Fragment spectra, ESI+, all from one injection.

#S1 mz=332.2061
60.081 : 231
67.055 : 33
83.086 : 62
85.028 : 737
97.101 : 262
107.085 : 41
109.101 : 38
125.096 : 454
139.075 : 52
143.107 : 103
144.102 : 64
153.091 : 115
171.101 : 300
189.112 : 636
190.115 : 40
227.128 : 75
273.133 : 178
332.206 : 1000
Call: Level 3: CAR 9:1;O2 | C16H29NO6 | [M+H]+. Retention 2.7 min.
Peak formulas, by exact mass: 332.206: C16H30NO6+ (precursor); 273.133: C13H21O6+ loss of C3H9N; 227.128: C12H19O4+; 189.112: C9H17O4+; 171.101: C9H15O3+; 153.091: C9H13O2+; 144.102: C7H14NO2+; 143.107: C8H15O2+; 139.075: C8H11O2+; 125.096: C8H13O+; 109.101: C8H13+; 107.085: C8H11+; 97.101: C7H13+; 85.028: C4H5O2+; 83.086: C6H11+; 67.055: C5H7+; 60.081: C3H10N+

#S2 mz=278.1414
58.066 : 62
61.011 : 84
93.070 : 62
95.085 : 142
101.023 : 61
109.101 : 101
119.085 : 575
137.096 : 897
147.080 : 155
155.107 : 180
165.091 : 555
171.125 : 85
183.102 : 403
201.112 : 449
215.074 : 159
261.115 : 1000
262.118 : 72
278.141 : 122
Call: Ion formula C12H24NO4S+; adduct and structure open. (p = 0.99). Retention 2.7 min.
Peak formulas, by exact mass: 278.141: C12H24NO4S+ (precursor); 261.115: C12H21O4S+ loss of NH3; 215.074: C10H15O3S+ loss of C2H9NO; 201.112: C10H17O4+ loss of C2H7NS; 183.102: C10H15O3+ loss of C2H9NOS; 165.091: C10H13O2+; 155.107: C9H15O2+; 147.080: C10H11O+; 137.096: C9H13O+; 119.085: C9H11+; 109.101: C8H13+; 101.023: C4H5O3+; 95.085: C7H11+; 93.070: C7H9+; 61.011: C2H5S+

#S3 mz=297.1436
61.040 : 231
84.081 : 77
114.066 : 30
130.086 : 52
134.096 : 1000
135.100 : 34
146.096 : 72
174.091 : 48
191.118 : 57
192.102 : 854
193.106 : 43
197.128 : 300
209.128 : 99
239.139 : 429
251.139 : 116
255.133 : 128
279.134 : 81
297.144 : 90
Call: Likely formula C14H20N2O5 ([M+H]+, ion C14H21N2O5+). Likely class: Carboxylic acids and derivatives. (p = 0.99). Retention 2.7 min.
Peak formulas, by exact mass: 297.144: C14H21N2O5+ (precursor); 279.134: C14H19N2O4+ loss of H2O; 255.133: C12H19N2O4+ loss of C2H2O; 251.139: C13H19N2O3+ loss of CH2O2; 239.139: C12H19N2O3+ loss of C2H2O2; 209.128: C11H17N2O2+ loss of C3H4O3; 197.128: C10H17N2O2+; 192.102: C11H14NO2+; 191.118: C11H15N2O+; 174.091: C11H12NO+; 146.096: C10H12N+; 134.096: C9H12N+; 130.086: C6H12NO2+; 84.081: C5H10N+
Ranked candidates for C14H20N2O5 [M+H]+: CC(=O)NC(CCCCn1cccc1C(=O)CO)C(=O)O (in silico) (0.11); CC(=O)NC(CCCCn1c(C=O)ccc1CO)C(=O)O (in silico) (0.03); something else (0.86)

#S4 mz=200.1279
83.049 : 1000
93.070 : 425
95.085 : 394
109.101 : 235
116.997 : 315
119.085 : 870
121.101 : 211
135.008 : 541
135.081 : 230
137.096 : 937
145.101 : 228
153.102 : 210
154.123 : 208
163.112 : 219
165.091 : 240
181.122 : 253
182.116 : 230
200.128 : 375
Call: Ion formula C10H18NO3+; adduct and structure open. (p = 1.00). Retention 2.7 min.
Peak formulas, by exact mass: 200.128: C10H18NO3+ (precursor); 165.091: C10H13O2+ loss of H2O + NH3; 154.123: C9H16NO+ loss of CH2O2; 137.096: C9H13O+ loss of CH5NO2; 135.081: C9H11O+ loss of CH7NO2; 121.101: C9H13+ loss of CH5NO3; 119.085: C9H11+ loss of CH7NO3; 109.101: C8H13+ loss of C2H5NO3; 95.085: C7H11+; 93.070: C7H9+; 83.049: C5H7O+

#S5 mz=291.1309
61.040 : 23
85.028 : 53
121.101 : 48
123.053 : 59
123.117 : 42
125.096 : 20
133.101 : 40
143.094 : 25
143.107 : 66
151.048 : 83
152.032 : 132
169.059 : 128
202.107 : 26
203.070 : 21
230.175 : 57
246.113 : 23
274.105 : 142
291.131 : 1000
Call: Likely formula C13H20N2O4 ([M+Na]+, ion C13H20N2NaO4+). Likely class: Carboxylic acids and derivatives. (p = 0.91). Retention 2.7 min.
Peak formulas, by exact mass: 291.131: C13H20N2NaO4+ (precursor); 274.105: C13H17NNaO4+ loss of NH3; 203.070: C12H11O3+ loss of CH9N2NaO; 202.107: C9H16NO4+ loss of C4H4NNa; 169.059: C5H10N2NaO3+; 152.032: C5H7NNaO3+; 151.048: C5H8N2NaO2+; 143.107: C8H15O2+; 133.101: C10H13+; 125.096: C8H13O+; 123.117: C9H15+; 123.053: C4H8N2NaO+; 121.101: C9H13+; 85.028: C4H5O2+

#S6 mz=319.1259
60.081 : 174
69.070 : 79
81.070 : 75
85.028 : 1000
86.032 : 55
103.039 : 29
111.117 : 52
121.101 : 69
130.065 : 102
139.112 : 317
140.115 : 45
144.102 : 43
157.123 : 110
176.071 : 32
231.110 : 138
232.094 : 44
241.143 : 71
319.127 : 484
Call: Likely formula C14H20N2O5 ([M+Na]+, ion C14H20N2NaO5+). Another ion of the same compound would help confirm this. (p = 0.92). Retention 2.7 min.
Peak formulas, by exact mass: 319.127: C14H20N2NaO5+ (precursor); 232.094: C11H15NNaO3+ loss of C3H5NO2; 231.110: C11H16N2NaO2+ loss of C3H4O3; 157.123: C9H17O2+; 144.102: C7H14NO2+; 139.112: C9H15O+; 130.065: C9H8N+; 121.101: C9H13+; 111.117: C8H15+; 85.028: C4H5O2+; 81.070: C6H9+; 69.070: C5H9+; 60.081: C3H10N+

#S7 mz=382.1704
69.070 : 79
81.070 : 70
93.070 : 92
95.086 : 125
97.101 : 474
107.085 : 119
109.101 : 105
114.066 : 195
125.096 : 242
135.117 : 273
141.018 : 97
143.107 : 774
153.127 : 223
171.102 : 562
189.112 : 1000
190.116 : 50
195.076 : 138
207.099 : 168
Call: Likely formula C15H24O10 ([M+NH4]+, ion C15H28NO10+). (p = 0.95). Retention 2.7 min.
Peak formulas, by exact mass: 189.112: C9H17O4+; 171.102: C9H15O3+; 153.127: C10H17O+; 143.107: C8H15O2+; 141.018: C6H5O4+; 135.117: C10H15+; 125.096: C8H13O+; 109.101: C8H13+; 107.085: C8H11+; 97.101: C7H13+; 95.086: C7H11+; 93.070: C7H9+; 81.070: C6H9+; 69.070: C5H9+

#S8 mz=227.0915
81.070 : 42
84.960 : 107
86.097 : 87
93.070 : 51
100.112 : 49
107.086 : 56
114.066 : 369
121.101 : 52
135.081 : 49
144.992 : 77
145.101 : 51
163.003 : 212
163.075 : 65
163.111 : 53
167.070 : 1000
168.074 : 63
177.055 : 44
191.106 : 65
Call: Ion formula C11H15O5+; adduct and structure open. (p = 0.98). Retention 2.7 min.
Peak formulas, by exact mass: 177.055: C10H9O3+ loss of CH6O2; 167.070: C9H11O3+ loss of C2H4O2; 163.075: C10H11O2+ loss of CH2O2 + H2O; 135.081: C9H11O+ loss of C2H4O4; 121.101: C9H13+; 107.086: C8H11+; 93.070: C7H9+; 81.070: C6H9+

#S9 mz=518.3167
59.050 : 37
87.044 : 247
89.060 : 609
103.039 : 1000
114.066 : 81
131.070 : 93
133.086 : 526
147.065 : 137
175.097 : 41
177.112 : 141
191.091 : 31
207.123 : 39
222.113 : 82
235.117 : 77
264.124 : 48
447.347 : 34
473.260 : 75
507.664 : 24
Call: Likely formula C22H44O12 ([M+NH4]+, ion C22H48NO12+). Likely class: Carboxylic acids and derivatives. (p = 0.93). Retention 2.8 min.
Peak formulas, by exact mass: 473.260: C20H41O12+ loss of C2H7N; 235.117: C10H19O6+; 222.113: C12H16NO3+; 177.112: C8H17O4+; 175.097: C8H15O4+; 147.065: C6H11O4+; 133.086: C6H13O3+; 131.070: C6H11O3+; 103.039: C4H7O3+; 89.060: C4H9O2+; 87.044: C4H7O2+
Ranked candidates for C22H44O12 [M+NH4]+: CCOC(=O)COCCOCCOCCOCCOCCOCCOCCOCCOCCO (in silico) (0.20); COC(=O)CCOCCOCCOCCOCCOCCOCCOCCOCCOCCO (0.03); something else (0.77)

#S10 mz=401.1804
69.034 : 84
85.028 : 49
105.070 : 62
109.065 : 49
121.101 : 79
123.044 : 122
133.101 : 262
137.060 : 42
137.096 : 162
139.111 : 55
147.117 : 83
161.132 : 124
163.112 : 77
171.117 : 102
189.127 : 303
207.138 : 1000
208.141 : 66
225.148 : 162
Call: Likely formula C19H28O9 ([M+H]+, ion C19H29O9+). (p = 0.94). Retention 2.8 min.
Peak formulas, by exact mass: 225.148: C13H21O3+; 207.138: C13H19O2+; 189.127: C13H17O+; 171.117: C13H15+; 163.112: C11H15O+; 161.132: C12H17+; 147.117: C11H15+; 139.111: C9H15O+; 137.096: C9H13O+; 137.060: C8H9O2+; 133.101: C10H13+; 123.044: C7H7O2+; 121.101: C9H13+; 109.065: C7H9O+; 105.070: C8H9+; 85.028: C4H5O2+; 69.034: C4H5O+

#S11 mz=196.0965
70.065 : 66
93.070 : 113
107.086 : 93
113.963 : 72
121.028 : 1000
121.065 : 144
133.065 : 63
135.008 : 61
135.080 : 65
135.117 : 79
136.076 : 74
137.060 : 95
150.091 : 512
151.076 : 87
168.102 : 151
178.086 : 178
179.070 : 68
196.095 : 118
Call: Ion formula C10H14NO3+; adduct and structure open. May be an in-source fragment. (p = 1.00). Retention 2.8 min.
Peak formulas, by exact mass: 196.095: C10H14NO3+ (precursor); 179.070: C10H11O3+ loss of NH3; 178.086: C10H12NO2+ loss of H2O; 168.102: C9H14NO2+ loss of CO; 151.076: C9H11O2+ loss of CH3NO; 150.091: C9H12NO+ loss of CH2O2; 137.060: C8H9O2+ loss of C2H5NO; 136.076: C8H10NO+ loss of C2H4O2; 135.080: C9H11O+ loss of CH3NO2; 133.065: C9H9O+ loss of CH5NO2; 121.065: C8H9O+ loss of C2H5NO2; 121.028: C7H5O2+ loss of C3H9NO; 107.086: C8H11+ loss of C2H3NO3; 93.070: C7H9+; 70.065: C4H8N+

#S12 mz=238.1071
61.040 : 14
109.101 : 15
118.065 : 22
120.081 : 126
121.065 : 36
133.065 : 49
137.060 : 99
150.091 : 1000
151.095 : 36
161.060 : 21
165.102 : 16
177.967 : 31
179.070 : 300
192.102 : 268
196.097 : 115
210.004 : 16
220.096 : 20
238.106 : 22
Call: [M+H]+ of N-Acetyl-O-methyltyrosine (C12H15NO4); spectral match. COc1ccc(CC(NC(C)=O)C(=O)O)cc1. Belongs to Organic acids and derivatives > Carboxylic acids and derivatives. Retention 2.8 min.
Peak formulas, by exact mass: 238.106: C12H16NO4+ (precursor); 196.097: C10H14NO3+ loss of C2H2O; 192.102: C11H14NO2+ loss of CH2O2; 179.070: C10H11O3+ (piece *C(Cc1ccc(OC)cc1)C(=O)O); 161.060: C10H9O2+ loss of C2H7NO2; 150.091: C9H12NO+ loss of C3H4O3; 137.060: C8H9O2+; 133.065: C9H9O+; 121.065: C8H9O+ methoxybenzyl

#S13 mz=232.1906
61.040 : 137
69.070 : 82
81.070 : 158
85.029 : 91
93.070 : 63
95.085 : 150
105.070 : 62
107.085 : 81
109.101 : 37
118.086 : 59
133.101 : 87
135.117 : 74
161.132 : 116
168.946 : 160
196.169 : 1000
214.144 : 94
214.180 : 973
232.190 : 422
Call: Likely formula C12H25NO3 ([M+H]+, ion C12H26NO3+). (p = 0.80). Retention 2.8 min.
Peak formulas, by exact mass: 232.190: C12H26NO3+ (precursor); 214.180: C12H24NO2+ loss of H2O; 196.169: C12H22NO+ loss of 2 H2O; 161.132: C12H17+ loss of H9NO3; 135.117: C10H15+ loss of C2H11NO3; 133.101: C10H13+ loss of C2H13NO3; 118.086: C5H12NO2+; 107.085: C8H11+; 105.070: C8H9+; 95.085: C7H11+; 93.070: C7H9+; 85.029: C4H5O2+; 81.070: C6H9+; 69.070: C5H9+

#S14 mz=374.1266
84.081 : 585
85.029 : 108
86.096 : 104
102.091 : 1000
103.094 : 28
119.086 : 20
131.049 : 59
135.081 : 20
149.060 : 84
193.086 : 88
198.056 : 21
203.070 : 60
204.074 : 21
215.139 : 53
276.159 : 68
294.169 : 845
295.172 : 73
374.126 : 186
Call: Likely formula C16H23NO7S ([M+H]+, ion C16H24NO7S+). (p = 0.94). Retention 2.8 min.
Peak formulas, by exact mass: 374.126: C16H24NO7S+ (precursor); 294.169: C16H24NO4+ loss of SO3; 276.159: C16H22NO3+ loss of H2O4S; 203.070: C12H11O3+; 193.086: C11H13O3+; 149.060: C9H9O2+; 131.049: C9H7O+; 102.091: C5H12NO+; 86.096: C5H12N+; 85.029: C4H5O2+; 84.081: C5H10N+
Ranked candidates for C16H23NO7S [M+H]+: O=C(CCCCc1ccc(O)c(OS(=O)(=O)O)c1)N1CCC(O)CC1 (0.46); O=C(CCCCc1ccc(O)c(OS(=O)(=O)O)c1)N1CCCC(O)C1 (in silico) (0.03); something else (0.51)

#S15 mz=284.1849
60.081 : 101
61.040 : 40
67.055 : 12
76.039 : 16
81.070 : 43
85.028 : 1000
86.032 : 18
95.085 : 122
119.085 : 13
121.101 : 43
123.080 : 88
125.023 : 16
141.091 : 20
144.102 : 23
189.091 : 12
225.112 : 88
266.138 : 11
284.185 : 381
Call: Lipid: CAR 8:2 (C15H25NO4, [M+H]+). Retention 2.8 min.
Peak formulas, by exact mass: 284.185: C15H26NO4+ (precursor); 225.112: C12H17O4+ loss of C3H9N; 123.080: C8H11O+; 121.101: C9H13+; 95.085: C7H11+; 85.028: C4H5O2+; 81.070: C6H9+; 60.081: C3H10N+

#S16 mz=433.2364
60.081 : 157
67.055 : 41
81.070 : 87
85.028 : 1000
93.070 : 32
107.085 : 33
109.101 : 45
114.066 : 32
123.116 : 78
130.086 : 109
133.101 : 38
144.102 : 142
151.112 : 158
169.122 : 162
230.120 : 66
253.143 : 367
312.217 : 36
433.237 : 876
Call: Likely formula C20H36N2O6S ([M+H]+, ion C20H37N2O6S+). (p = 0.92). Retention 2.8 min.
Peak formulas, by exact mass: 433.237: C20H37N2O6S+ (precursor); 253.143: C14H21O4+; 230.120: C11H20NO2S+; 169.122: C10H17O2+; 151.112: C10H15O+; 144.102: C7H14NO2+; 130.086: C6H12NO2+; 123.116: C9H15+; 109.101: C8H13+; 85.028: C4H5O2+; 81.070: C6H9+; 67.055: C5H7+; 60.081: C3H10N+
Ranked candidates for C20H36N2O6S [M+H]+: CCCCCC=CC(CC(=O)OC(CC(=O)[O-])C[N+](C)(C)C)SCC(N)C(=O)O (in silico) (0.14); CCCCCC=CC(CC(=O)OC(CCC(=O)[O-])[N+](C)(C)C)SCC(N)C(=O)O (in silico) (0.03); something else (0.83)

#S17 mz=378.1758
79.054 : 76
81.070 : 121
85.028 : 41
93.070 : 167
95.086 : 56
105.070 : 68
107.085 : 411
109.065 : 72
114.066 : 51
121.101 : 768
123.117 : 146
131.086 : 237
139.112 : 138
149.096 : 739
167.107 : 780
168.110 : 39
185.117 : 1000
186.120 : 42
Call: Likely formula C16H24O9 ([M+NH4]+, ion C16H28NO9+). (p = 0.99). Retention 2.8 min.
Peak formulas, by exact mass: 185.117: C10H17O3+; 167.107: C10H15O2+; 149.096: C10H13O+; 139.112: C9H15O+; 131.086: C10H11+; 123.117: C9H15+; 121.101: C9H13+; 109.065: C7H9O+; 107.085: C8H11+; 105.070: C8H9+; 95.086: C7H11+; 93.070: C7H9+; 85.028: C4H5O2+; 81.070: C6H9+; 79.054: C6H7+

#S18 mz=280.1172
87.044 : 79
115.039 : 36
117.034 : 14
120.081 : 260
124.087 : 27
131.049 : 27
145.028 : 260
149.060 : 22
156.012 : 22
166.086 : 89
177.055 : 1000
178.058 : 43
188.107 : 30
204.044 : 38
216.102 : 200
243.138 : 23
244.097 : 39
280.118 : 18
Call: Likely formula C14H17NO5 ([M+H]+, ion C14H18NO5+). (p = 0.75). Retention 2.9 min.
Peak formulas, by exact mass: 280.118: C14H18NO5+ (precursor); 216.102: C13H14NO2+ loss of CH2O2 + H2O; 177.055: C10H9O3+; 166.086: C9H12NO2+; 145.028: C9H5O2+; 120.081: C8H10N+; 87.044: C4H7O2+

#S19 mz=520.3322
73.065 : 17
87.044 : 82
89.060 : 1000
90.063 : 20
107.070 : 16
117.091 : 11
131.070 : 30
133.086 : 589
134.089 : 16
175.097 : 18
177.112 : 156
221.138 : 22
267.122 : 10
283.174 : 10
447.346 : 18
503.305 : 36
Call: C22H46O12, seen as [M+NH4]+. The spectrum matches undecaethylene glycol, OCCOCCOCCOCCOCCOCCOCCOCCOCCOCCOCCO (MSI level 2). Belongs to Organic oxygen compounds > Organooxygen compounds. Retention 2.9 min.
Peak formulas, by exact mass: 503.305: C22H47O12+ loss of NH3; 221.138: C10H21O5+ (piece *CCOCCOCCOCCOCCO); 177.112: C8H17O4+ (piece *CCOCCOCCOCCO); 175.097: C8H15O4+; 133.086: C6H13O3+ (piece *CCOCCOCCO); 131.070: C6H11O3+; 89.060: C4H9O2+ (piece *CCOCCO); 87.044: C4H7O2+; 73.065: C4H9O+

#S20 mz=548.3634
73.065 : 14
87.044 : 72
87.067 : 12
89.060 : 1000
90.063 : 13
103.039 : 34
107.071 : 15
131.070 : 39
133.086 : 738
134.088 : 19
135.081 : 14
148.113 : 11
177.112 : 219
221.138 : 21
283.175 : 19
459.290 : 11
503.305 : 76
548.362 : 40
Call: Likely formula C24H50O12 ([M+NH4]+, ion C24H54NO12+). Likely class: Organooxygen compounds. (p = 0.94). Retention 2.9 min.
Peak formulas, by exact mass: 548.362: C24H54NO12+ (precursor); 503.305: C22H47O12+ loss of C2H7N; 177.112: C8H17O4+; 133.086: C6H13O3+; 89.060: C4H9O2+; 87.044: C4H7O2+
Ranked candidates for C24H50O12 [M+NH4]+: CCOCCOCCOCCOCCOCCOCCOCCOCCOCCOCCOCCO (in silico) (0.13); something else (0.87)

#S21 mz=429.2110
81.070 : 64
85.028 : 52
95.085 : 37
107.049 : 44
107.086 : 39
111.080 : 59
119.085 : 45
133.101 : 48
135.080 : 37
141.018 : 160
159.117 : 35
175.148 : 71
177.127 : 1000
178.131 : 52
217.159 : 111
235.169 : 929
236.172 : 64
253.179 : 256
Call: Likely formula C21H32O9 ([M+H]+, ion C21H33O9+). (p = 0.97). Retention 2.9 min.
Peak formulas, by exact mass: 253.179: C15H25O3+; 235.169: C15H23O2+; 217.159: C15H21O+; 177.127: C12H17O+; 175.148: C13H19+; 141.018: C6H5O4+; 133.101: C10H13+; 119.085: C9H11+; 111.080: C7H11O+; 107.049: C7H7O+; 85.028: C4H5O2+; 81.070: C6H9+

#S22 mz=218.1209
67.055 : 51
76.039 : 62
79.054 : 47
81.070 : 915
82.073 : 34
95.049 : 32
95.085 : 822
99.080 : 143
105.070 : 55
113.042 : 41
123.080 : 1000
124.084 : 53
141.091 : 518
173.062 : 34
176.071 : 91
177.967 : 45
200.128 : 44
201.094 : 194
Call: Tentative composition C10H20NO2S+. (p = 0.68). Retention 2.9 min.
Peak formulas, by exact mass: 201.094: C10H17O2S+ loss of NH3; 141.091: C8H13O2+ loss of C2H7NS; 123.080: C8H11O+ loss of C2H9NOS; 113.042: C6H9S+; 105.070: C8H9+; 99.080: C6H11O+; 95.085: C7H11+; 81.070: C6H9+; 79.054: C6H7+; 76.039: C2H6NO2+; 67.055: C5H7+

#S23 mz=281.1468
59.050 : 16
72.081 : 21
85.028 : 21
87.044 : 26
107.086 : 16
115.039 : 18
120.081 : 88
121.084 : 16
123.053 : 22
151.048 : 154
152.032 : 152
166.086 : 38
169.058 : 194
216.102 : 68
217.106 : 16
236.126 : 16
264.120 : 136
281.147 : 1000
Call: Ion formula C12H22N2NaO4+; adduct and structure open. Likely class: Carboxylic acids and derivatives. (p = 0.99). Retention 2.9 min.
Peak formulas, by exact mass: 281.147: C12H22N2NaO4+ (precursor); 264.120: C12H19NNaO4+ loss of NH3; 236.126: C11H19NNaO3+ loss of CH3NO; 169.058: C5H10N2NaO3+; 166.086: C9H12NO2+; 152.032: C5H7NNaO3+; 151.048: C5H8N2NaO2+; 123.053: C4H8N2NaO+; 120.081: C8H10N+; 115.039: C5H7O3+; 107.086: C8H11+; 87.044: C4H7O2+; 85.028: C4H5O2+; 72.081: C4H10N+; 59.050: C3H7O+

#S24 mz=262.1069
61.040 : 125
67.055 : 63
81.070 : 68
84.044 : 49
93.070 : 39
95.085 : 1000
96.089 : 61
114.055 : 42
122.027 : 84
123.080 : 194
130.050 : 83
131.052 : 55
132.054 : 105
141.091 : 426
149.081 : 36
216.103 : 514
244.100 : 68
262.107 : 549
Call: Best formula C14H15NO4 as [M+H]+; not identified further. Retention 2.9 min.
Peak formulas, by exact mass: 262.107: C14H16NO4+ (precursor); 216.103: C13H14NO2+ loss of CH2O2; 141.091: C8H13O2+; 130.050: C5H8NO3+; 123.080: C8H11O+; 114.055: C5H8NO2+; 95.085: C7H11+; 84.044: C4H6NO+; 81.070: C6H9+; 67.055: C5H7+

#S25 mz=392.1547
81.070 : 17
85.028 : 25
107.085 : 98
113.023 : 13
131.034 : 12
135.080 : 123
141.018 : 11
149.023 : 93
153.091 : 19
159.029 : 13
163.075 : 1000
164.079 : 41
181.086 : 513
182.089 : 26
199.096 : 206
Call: Likely formula C16H22O10 ([M+NH4]+, ion C16H26NO10+). (p = 0.99). Retention 2.9 min.
Peak formulas, by exact mass: 199.096: C10H15O4+; 181.086: C10H13O3+; 163.075: C10H11O2+; 149.023: C8H5O3+; 135.080: C9H11O+; 107.085: C8H11+
Ranked candidates for C16H22O10 [M+NH4]+: CC(=CC1C(C(=O)OC2OC(C(=O)O)C(O)C(O)C2O)C1(C)C)C(=O)O (0.13); something else (0.87)

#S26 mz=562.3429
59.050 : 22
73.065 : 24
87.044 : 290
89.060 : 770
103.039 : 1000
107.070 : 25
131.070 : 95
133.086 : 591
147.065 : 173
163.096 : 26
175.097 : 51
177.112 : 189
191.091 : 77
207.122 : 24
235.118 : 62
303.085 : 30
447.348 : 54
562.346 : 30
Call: Likely formula C24H48O13 ([M+NH4]+, ion C24H52NO13+). Likely class: Carboxylic acids and derivatives. (p = 0.99). Retention 2.9 min.
Peak formulas, by exact mass: 562.346: C24H52NO13+ (precursor); 235.118: C10H19O6+; 191.091: C8H15O5+; 177.112: C8H17O4+; 175.097: C8H15O4+; 147.065: C6H11O4+; 133.086: C6H13O3+; 131.070: C6H11O3+; 103.039: C4H7O3+; 89.060: C4H9O2+; 87.044: C4H7O2+
Ranked candidates for C24H48O13 [M+NH4]+: CCOC(=O)COCCOCCOCCOCCOCCOCCOCCOCCOCCOCCO (in silico) (0.19); COC(=O)CCOCCOCCOCCOCCOCCOCCOCCOCCOCCOCCO (0.03); something else (0.78)

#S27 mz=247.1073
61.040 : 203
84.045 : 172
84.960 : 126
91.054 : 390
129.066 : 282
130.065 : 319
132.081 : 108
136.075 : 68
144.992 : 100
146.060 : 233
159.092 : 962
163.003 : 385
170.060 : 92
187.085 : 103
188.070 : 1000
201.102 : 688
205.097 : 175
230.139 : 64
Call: Formula C13H14N2O3, ion [M+H]+. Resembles N-Acetyltryptophan (CC(=O)NC(Cc1c[nH]c2ccccc12)C(=O)O) but not peak for peak; possibly an isomer. Retention 2.9 min.
Peak formulas, by exact mass: 205.097: C11H13N2O2+ loss of C2H2O; 201.102: C12H13N2O+ loss of CH2O2; 188.070: C11H10NO2+ loss of C2H5NO; 170.060: C11H8NO+ loss of C2H7NO2; 159.092: C10H11N2+ loss of C3H4O3; 146.060: C9H8NO+; 132.081: C9H10N+; 130.065: C9H8N+

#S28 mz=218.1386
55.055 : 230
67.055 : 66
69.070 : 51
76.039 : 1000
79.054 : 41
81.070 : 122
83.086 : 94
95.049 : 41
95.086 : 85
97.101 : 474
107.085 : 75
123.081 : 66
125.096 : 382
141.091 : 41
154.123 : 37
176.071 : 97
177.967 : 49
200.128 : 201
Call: Ion formula C10H20NO4+; adduct and structure open. Likely class: Carboxylic acids and derivatives. (p = 1.00). Retention 2.9 min.
Peak formulas, by exact mass: 200.128: C10H18NO3+ loss of H2O; 141.091: C8H13O2+ loss of C2H7NO2; 125.096: C8H13O+ loss of C2H7NO3; 123.081: C8H11O+ loss of C2H9NO3; 107.085: C8H11+; 97.101: C7H13+; 95.086: C7H11+; 95.049: C6H7O+; 83.086: C6H11+; 81.070: C6H9+; 79.054: C6H7+; 76.039: C2H6NO2+; 69.070: C5H9+; 67.055: C5H7+; 55.055: C4H7+

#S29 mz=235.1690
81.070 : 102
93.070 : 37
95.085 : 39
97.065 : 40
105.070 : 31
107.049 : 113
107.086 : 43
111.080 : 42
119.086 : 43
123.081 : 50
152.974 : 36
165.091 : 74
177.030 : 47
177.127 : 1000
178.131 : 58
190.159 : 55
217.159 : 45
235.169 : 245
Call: Ion formula C15H23O2+; adduct and structure open. (p = 1.00). Retention 2.9 min.
Peak formulas, by exact mass: 235.169: C15H23O2+ (precursor); 217.159: C15H21O+ loss of H2O; 177.127: C12H17O+ loss of C3H6O; 165.091: C10H13O2+ loss of C5H10; 123.081: C8H11O+; 119.086: C9H11+; 111.080: C7H11O+; 107.086: C8H11+; 107.049: C7H7O+; 81.070: C6H9+

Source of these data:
Organism or sample type: Homo sapiens
Mass spectrometer: Q Exactive
Preparation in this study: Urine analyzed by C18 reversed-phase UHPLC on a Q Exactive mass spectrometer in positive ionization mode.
Material: urine
Clinical group: type 1 diabetes
Method: C18 RP-UHPLC positive mode, Q Exactive
Title: SEED Grants - - Urine
